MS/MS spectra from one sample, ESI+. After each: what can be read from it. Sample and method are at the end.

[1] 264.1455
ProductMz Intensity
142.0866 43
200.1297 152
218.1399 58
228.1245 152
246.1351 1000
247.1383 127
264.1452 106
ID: Level 3: related to the [M+H]+ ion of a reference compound, CCNC(C=O)C(O)C(O)C(O)CO, with +C3H4O (+56.0262 Da). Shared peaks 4, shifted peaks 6. Likely C11H21NO6, observed as [M+H]+. The link is tentative. Elutes at 32 s.
Peak assignments: 142.0866 C7H12NO2+ (loss of C4H10O4); 200.1297 C10H18NO3+ (loss of CH2O2 + H2O); 228.1245 C11H18NO4+ (loss of 2 H2O); 246.1351 C11H20NO5+ (loss of H2O); 264.1452 precursor

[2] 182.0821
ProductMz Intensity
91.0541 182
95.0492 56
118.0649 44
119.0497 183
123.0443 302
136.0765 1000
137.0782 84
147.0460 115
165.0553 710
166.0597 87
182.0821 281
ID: Ion formula C9H12NO3+; adduct and structure open. Estimated probability 1.00. Elutes at 33 s.
Peak assignments: 91.0541 C7H7+ (loss of C2H5NO3); 95.0492 C6H7O+ (loss of C3H5NO2); 118.0649 C8H8N+ (loss of CH2O2 + H2O); 119.0497 C8H7O+ (loss of CH5NO2); 123.0443 C7H7O2+ (loss of C2H5NO); 136.0765 C8H10NO+ (loss of CH2O2); 165.0553 C9H9O3+ (loss of NH3); 182.0821 precursor

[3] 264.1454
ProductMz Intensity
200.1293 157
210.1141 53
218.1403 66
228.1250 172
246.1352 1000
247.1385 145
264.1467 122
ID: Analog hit: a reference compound | CCNC(C=O)C(O)C(O)C(O)CO | [M+H]+ | delta +56.0262 | +C3H4O. 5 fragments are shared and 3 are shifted. Ion C11H22NO6+, neutral C11H21NO6. The formula is firmer than the structure. Elutes at 33 s.
Peak assignments: 200.1293 C10H18NO3+ (loss of CH2O2 + H2O); 210.1141 C11H16NO3+ (loss of 3 H2O); 246.1352 C11H20NO5+ (loss of H2O); 264.1467 precursor

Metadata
Species: Homo sapiens
Instrument: maXis
This injection: material: stool; recent antibiotic use: <1 month; extract: ethanol extraction
Project: CMI - UVA Fecal Metabolomics 10.11.2018
Accession: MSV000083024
